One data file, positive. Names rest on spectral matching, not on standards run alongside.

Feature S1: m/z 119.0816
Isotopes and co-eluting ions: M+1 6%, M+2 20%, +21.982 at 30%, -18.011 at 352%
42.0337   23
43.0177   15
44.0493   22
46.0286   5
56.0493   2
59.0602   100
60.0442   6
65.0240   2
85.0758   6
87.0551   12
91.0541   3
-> Ion formula C4H11N2O2+; adduct and structure open. Estimated probability 1.00. RT = 904 s Energy setting: 35.
Peaks: 42.0337: C2H4N+; 43.0177: C2H3O+; 44.0493: C2H6N+; 46.0286: CH4NO+; 59.0602: C2H7N2+; 60.0442: C2H6NO+; 87.0551: C3H7N2O+

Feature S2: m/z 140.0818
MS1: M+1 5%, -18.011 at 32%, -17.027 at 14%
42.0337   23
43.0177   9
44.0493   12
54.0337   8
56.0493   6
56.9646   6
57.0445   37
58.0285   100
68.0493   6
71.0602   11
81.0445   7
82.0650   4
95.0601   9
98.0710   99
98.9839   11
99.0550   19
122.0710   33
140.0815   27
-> Ion formula C6H10N3O+; adduct and structure open. Estimated probability 0.99. RT = 902 s Energy setting: 35.
Peaks: 42.0337: C2H4N+; 43.0177: C2H3O+; 44.0493: C2H6N+; 54.0337: C3H4N+; 56.0493: C3H6N+; 57.0445: C2H5N2+; 58.0285: C2H4NO+; 68.0493: C4H6N+; 71.0602: C3H7N2+; 81.0445: C4H5N2+; 82.0650: C5H8N+; 95.0601: C5H7N2+; 98.0710: C4H8N3+; 99.0550: C4H7N2O+; 122.0710: C6H8N3+; 140.0815: C6H10N3O+ (precursor)

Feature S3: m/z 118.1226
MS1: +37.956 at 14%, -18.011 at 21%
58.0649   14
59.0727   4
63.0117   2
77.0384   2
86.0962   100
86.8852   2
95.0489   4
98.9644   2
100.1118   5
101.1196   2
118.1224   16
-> Ion formula C6H16NO+; adduct and structure open. Estimated probability 1.00. RT = 888 s Energy setting: 35.
Peaks: 58.0649: C3H8N+; 86.0962: C5H12N+; 100.1118: C6H14N+; 118.1224: C6H16NO+ (precursor)
Ranked candidates for C6H15NO [M+H]+: N,N-diethylethanamine oxide, CC[N+]([O-])(CC)CC: 0.11; other: 0.89

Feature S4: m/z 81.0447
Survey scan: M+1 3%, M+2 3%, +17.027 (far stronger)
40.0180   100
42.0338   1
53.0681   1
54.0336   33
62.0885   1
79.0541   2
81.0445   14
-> Ion formula C4H5N2+; adduct and structure open. Estimated probability 1.00. RT = 902 s Energy setting: 35.
Peaks: 40.0180: C2H2N+; 54.0336: C3H4N+; 81.0445: C4H5N2+ (precursor)

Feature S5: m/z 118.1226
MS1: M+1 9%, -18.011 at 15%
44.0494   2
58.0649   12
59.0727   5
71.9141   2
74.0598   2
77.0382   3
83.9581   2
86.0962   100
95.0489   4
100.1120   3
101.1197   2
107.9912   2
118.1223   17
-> Ion formula C6H16NO+; adduct and structure open. Estimated probability 1.00. RT = 893 s Energy setting: 35.
Peaks: 58.0649: C3H8N+; 86.0962: C5H12N+; 118.1223: C6H16NO+ (precursor)

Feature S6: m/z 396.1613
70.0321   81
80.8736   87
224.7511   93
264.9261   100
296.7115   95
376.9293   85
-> Unassigned. RT = 901 s Energy setting: 35.

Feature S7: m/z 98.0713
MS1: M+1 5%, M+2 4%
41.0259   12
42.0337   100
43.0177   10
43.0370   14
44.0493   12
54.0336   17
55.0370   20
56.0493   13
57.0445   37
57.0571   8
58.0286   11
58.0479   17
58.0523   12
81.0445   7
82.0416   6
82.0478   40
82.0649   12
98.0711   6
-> Ion formula C4H8N3+; adduct and structure open. Estimated probability 0.98. RT = 904 s Energy setting: 35.
Peaks: 42.0337: C2H4N+; 44.0493: C2H6N+; 54.0336: C3H4N+; 56.0493: C3H6N+; 57.0445: C2H5N2+; 81.0445: C4H5N2+; 98.0711: C4H8N3+ (precursor)

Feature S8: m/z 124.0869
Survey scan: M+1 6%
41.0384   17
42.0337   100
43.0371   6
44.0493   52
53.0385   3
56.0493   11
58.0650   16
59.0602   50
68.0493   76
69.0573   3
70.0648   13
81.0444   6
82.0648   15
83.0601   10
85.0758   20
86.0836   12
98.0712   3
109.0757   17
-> Ion formula C6H10N3+; adduct and structure open. Estimated probability 0.98. RT = 902 s Energy setting: 35.
Peaks: 41.0384: C3H5+; 42.0337: C2H4N+; 44.0493: C2H6N+; 56.0493: C3H6N+; 58.0650: C3H8N+; 59.0602: C2H7N2+; 68.0493: C4H6N+; 70.0648: C4H8N+; 81.0444: C4H5N2+; 82.0648: C5H8N+; 83.0601: C4H7N2+; 85.0758: C4H9N2+

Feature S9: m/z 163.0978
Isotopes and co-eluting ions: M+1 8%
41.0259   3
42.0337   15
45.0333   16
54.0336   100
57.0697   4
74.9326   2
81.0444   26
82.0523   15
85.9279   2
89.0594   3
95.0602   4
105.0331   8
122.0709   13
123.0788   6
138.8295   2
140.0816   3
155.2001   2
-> Ion formula C8H11N4+; adduct and structure open. Estimated probability 1.00. RT = 903 s Energy setting: 35.
Peaks: 42.0337: C2H4N+; 54.0336: C3H4N+; 81.0444: C4H5N2+; 95.0602: C5H7N2+; 122.0709: C6H8N3+

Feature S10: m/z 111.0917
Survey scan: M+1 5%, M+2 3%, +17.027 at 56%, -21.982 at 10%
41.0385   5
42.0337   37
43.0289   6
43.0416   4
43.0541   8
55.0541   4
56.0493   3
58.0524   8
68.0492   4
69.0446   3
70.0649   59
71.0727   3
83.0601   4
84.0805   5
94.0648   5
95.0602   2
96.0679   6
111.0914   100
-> Ion formula C6H11N2+; adduct and structure open. Estimated probability 1.00. RT = 901 s Energy setting: 35.
Peaks: 41.0385: C3H5+; 42.0337: C2H4N+; 43.0541: C3H7+; 55.0541: C4H7+; 56.0493: C3H6N+; 68.0492: C4H6N+; 69.0446: C3H5N2+; 70.0649: C4H8N+; 83.0601: C4H7N2+; 84.0805: C5H10N+; 94.0648: C6H8N+; 95.0602: C5H7N2+; 111.0914: C6H11N2+ (precursor)

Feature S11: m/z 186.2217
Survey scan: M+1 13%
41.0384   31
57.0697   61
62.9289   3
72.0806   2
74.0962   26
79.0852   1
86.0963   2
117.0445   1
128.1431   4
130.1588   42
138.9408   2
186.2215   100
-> Level 2: Tributylamine | C12H27N | [M+H]+ | CCCCN(CCCC)CCCC. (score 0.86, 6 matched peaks). RT = 898 s Energy setting: 35.
Peaks: 57.0697: C4H9+; 72.0806: C4H10N+; 74.0962: C4H12N+; 86.0963: C5H12N+; 128.1431: C8H18N+; 130.1588: C8H20N+; 186.2215: C12H28N+ (precursor)

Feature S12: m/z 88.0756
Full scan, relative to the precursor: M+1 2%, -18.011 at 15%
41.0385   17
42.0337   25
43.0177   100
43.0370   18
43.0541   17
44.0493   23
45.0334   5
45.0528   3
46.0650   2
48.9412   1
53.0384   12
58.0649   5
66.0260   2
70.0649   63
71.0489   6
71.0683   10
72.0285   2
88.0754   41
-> Ion formula C4H10NO+; adduct and structure open. Estimated probability 1.00. RT = 902 s Energy setting: 35.
Peaks: 41.0385: C3H5+; 42.0337: C2H4N+; 43.0177: C2H3O+; 43.0541: C3H7+; 44.0493: C2H6N+; 45.0334: C2H5O+; 53.0384: C4H5+; 58.0649: C3H8N+; 70.0649: C4H8N+; 71.0489: C4H7O+; 88.0754: C4H10NO+ (precursor)

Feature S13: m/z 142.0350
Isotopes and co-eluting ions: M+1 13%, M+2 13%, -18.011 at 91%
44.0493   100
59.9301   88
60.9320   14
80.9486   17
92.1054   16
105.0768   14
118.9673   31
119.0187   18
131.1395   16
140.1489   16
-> No annotation. RT = 889 s Energy setting: 35.

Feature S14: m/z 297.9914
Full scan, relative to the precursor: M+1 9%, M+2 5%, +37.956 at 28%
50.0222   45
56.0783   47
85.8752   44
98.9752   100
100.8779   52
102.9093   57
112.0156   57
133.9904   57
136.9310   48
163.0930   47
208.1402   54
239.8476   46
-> No confident match or formula. RT = 897 s Energy setting: 35.

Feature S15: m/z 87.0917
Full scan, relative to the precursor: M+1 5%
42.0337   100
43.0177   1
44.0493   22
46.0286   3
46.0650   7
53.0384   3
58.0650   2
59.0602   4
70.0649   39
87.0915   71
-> Ion formula C4H11N2+; adduct and structure open. Estimated probability 1.00. RT = 901 s Energy setting: 35.
Peaks: 42.0337: C2H4N+; 44.0493: C2H6N+; 46.0650: C2H8N+; 70.0649: C4H8N+; 87.0915: C4H11N2+ (precursor)

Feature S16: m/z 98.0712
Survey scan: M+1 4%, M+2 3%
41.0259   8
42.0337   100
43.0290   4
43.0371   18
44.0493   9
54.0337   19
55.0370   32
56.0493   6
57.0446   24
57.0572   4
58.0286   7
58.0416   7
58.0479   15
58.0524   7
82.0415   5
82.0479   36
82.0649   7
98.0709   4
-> Ion formula C4H8N3+; adduct and structure open. Estimated probability 0.98. RT = 901 s Energy setting: 35.
Peaks: 42.0337: C2H4N+; 44.0493: C2H6N+; 54.0337: C3H4N+; 56.0493: C3H6N+; 57.0446: C2H5N2+; 98.0709: C4H8N3+ (precursor)

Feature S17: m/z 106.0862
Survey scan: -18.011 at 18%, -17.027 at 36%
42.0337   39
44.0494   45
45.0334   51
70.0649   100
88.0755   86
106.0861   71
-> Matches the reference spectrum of Diethanolamine. Formula C4H11NO2, ion [M+H]+, structure OCCNCCO. A positional isomer or stereoisomer could give the same spectrum. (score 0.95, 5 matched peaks). RT = 896 s Energy setting: 35.
Peaks: 42.0337: C2H4N+; 44.0494: C2H6N+; 45.0334: C2H5O+; 70.0649: C4H8N+; 88.0755: C4H10NO+; 106.0861: C4H12NO2+ (precursor)

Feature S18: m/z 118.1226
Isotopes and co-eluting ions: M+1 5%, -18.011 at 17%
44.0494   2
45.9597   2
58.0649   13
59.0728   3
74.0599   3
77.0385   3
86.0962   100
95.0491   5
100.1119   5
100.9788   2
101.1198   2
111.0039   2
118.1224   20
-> Ion formula C6H16NO+; adduct and structure open. Estimated probability 1.00. RT = 897 s Energy setting: 35.
Peaks: 58.0649: C3H8N+; 86.0962: C5H12N+; 100.1119: C6H14N+; 118.1224: C6H16NO+ (precursor)

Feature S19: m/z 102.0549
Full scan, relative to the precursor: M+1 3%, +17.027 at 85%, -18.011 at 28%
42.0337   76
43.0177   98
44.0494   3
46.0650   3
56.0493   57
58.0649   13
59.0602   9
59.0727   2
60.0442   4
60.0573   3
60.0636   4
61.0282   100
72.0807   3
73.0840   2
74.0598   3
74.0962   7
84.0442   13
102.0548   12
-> Ion formula C4H8NO2+; adduct and structure open. Estimated probability 1.00. RT = 902 s Energy setting: 35.
Peaks: 42.0337: C2H4N+; 43.0177: C2H3O+; 56.0493: C3H6N+; 58.0649: C3H8N+; 61.0282: C2H5O2+; 84.0442: C4H6NO+; 102.0548: C4H8NO2+ (precursor)

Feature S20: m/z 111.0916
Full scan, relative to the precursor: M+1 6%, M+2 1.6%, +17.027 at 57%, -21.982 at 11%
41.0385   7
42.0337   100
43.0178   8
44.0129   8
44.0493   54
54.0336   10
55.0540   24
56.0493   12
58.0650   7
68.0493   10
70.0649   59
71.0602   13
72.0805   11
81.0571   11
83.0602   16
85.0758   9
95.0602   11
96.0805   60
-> Ion formula C6H11N2+; adduct and structure open. Estimated probability 1.00. RT = 904 s Energy setting: 35.
Peaks: 41.0385: C3H5+; 42.0337: C2H4N+; 44.0493: C2H6N+; 54.0336: C3H4N+; 55.0540: C4H7+; 56.0493: C3H6N+; 58.0650: C3H8N+; 68.0493: C4H6N+; 70.0649: C4H8N+; 71.0602: C3H7N2+; 72.0805: C4H10N+; 83.0602: C4H7N2+; 85.0758: C4H9N2+; 95.0602: C5H7N2+

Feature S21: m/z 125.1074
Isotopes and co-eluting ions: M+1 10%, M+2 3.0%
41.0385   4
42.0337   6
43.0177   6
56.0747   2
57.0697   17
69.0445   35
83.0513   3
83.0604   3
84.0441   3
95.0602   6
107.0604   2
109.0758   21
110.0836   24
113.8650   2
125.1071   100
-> Ion formula C7H13N2+; adduct and structure open. Estimated probability 1.00. RT = 896 s Energy setting: 35.
Peaks: 41.0385: C3H5+; 42.0337: C2H4N+; 57.0697: C4H9+; 69.0445: C3H5N2+; 83.0604: C4H7N2+; 95.0602: C5H7N2+; 109.0758: C6H9N2+; 125.1071: C7H13N2+ (precursor)

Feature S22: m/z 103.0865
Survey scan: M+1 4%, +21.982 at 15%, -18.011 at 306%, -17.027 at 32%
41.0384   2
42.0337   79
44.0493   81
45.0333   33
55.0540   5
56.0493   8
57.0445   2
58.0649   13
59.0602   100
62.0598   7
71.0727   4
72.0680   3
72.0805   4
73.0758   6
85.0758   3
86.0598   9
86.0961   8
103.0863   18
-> Ion C4H11N2O+, likely [M+H]+ of C4H10N2O; structure open. Estimated probability 0.99. RT = 902 s Energy setting: 35.
Peaks: 42.0337: C2H4N+; 44.0493: C2H6N+; 45.0333: C2H5O+; 56.0493: C3H6N+; 58.0649: C3H8N+; 59.0602: C2H7N2+; 62.0598: C2H8NO+; 73.0758: C3H9N2+; 86.0598: C4H8NO+; 103.0863: C4H11N2O+ (precursor)
Ranked candidates for C4H10N2O [M+H]+: N'-(2-hydroxyethyl)ethanimidamide, CC(N)=NCCO: 0.21; 2-(2-aminoethylideneamino)ethanol, NCC=NCCO: 0.04; other: 0.75

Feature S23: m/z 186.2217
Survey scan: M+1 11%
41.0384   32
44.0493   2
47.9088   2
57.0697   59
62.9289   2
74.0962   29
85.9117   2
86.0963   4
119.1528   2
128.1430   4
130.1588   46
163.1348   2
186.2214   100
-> Tentative: Tributylamine (C12H27N, [M+H]+), CCCCN(CCCC)CCCC, or a close isomer. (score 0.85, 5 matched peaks). RT = 888 s Energy setting: 35.
Peaks: 57.0697: C4H9+; 74.0962: C4H12N+; 86.0963: C5H12N+; 128.1430: C8H18N+; 130.1588: C8H20N+; 186.2214: C12H28N+ (precursor)

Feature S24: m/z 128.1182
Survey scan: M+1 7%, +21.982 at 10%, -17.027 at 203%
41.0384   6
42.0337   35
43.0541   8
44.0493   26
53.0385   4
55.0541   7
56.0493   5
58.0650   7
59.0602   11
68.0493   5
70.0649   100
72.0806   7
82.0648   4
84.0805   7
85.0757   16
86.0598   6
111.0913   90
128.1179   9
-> Ion C6H14N3+, likely [M+H]+ of C6H13N3; structure open. Estimated probability 0.98. RT = 902 s Energy setting: 35.
Peaks: 41.0384: C3H5+; 42.0337: C2H4N+; 43.0541: C3H7+; 44.0493: C2H6N+; 55.0541: C4H7+; 56.0493: C3H6N+; 58.0650: C3H8N+; 59.0602: C2H7N2+; 68.0493: C4H6N+; 70.0649: C4H8N+; 72.0806: C4H10N+; 84.0805: C5H10N+; 85.0757: C4H9N2+; 111.0913: C6H11N2+; 128.1179: C6H14N3+ (precursor)

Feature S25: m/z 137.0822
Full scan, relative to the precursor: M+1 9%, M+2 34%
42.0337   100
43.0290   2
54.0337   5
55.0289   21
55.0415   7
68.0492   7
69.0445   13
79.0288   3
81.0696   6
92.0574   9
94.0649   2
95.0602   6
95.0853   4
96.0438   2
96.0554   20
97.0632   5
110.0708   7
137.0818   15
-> Ion formula C6H9N4+; adduct and structure open. Estimated probability 0.99. RT = 903 s Energy setting: 35.
Peaks: 42.0337: C2H4N+; 54.0337: C3H4N+; 55.0289: C2H3N2+; 68.0492: C4H6N+; 69.0445: C3H5N2+; 95.0602: C5H7N2+; 96.0554: C4H6N3+; 110.0708: C5H8N3+; 137.0818: C6H9N4+ (precursor)

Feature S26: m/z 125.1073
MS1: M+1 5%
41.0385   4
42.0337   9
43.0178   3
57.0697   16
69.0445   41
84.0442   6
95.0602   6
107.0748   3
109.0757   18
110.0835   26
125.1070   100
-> Ion formula C7H13N2+; adduct and structure open. Estimated probability 1.00. RT = 891 s Energy setting: 35.
Peaks: 41.0385: C3H5+; 42.0337: C2H4N+; 57.0697: C4H9+; 69.0445: C3H5N2+; 95.0602: C5H7N2+; 109.0757: C6H9N2+; 125.1070: C7H13N2+ (precursor)

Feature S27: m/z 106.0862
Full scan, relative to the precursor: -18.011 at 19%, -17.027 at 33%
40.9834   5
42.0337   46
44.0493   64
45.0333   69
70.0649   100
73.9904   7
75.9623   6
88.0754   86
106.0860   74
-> Diethanolamine, C4H11NO2, [M+H]+, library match (level 2). SMILES OCCNCCO. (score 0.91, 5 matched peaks). RT = 891 s Energy setting: 35.
Peaks: 42.0337: C2H4N+; 44.0493: C2H6N+; 45.0333: C2H5O+; 70.0649: C4H8N+; 88.0754: C4H10NO+; 106.0860: C4H12NO2+ (precursor)

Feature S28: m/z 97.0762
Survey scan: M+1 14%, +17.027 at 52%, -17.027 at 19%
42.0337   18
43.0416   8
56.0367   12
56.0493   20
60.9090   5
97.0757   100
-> Ion formula C5H9N2+; adduct and structure open. Estimated probability 0.99. RT = 903 s Energy setting: 35.
Peaks: 42.0337: C2H4N+; 56.0493: C3H6N+; 97.0757: C5H9N2+ (precursor)

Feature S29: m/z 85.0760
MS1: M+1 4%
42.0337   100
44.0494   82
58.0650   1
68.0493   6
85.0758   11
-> Ion formula C4H9N2+; adduct and structure open. Estimated probability 0.98. RT = 901 s Energy setting: 35.
Peaks: 42.0337: C2H4N+; 44.0494: C2H6N+; 68.0493: C4H6N+; 85.0758: C4H9N2+ (precursor)

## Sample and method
Source: Homo sapiens
Instrument: Thermo Orbitrap Fusion Lumos Tribrid
Study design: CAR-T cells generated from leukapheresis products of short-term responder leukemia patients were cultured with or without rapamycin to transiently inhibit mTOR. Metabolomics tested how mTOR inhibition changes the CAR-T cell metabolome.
Treatment: rapamycin (mTOR inhibitor)
Material: CAR-T cells
Health: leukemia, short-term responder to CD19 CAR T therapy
Method: HILIC positive mode
Data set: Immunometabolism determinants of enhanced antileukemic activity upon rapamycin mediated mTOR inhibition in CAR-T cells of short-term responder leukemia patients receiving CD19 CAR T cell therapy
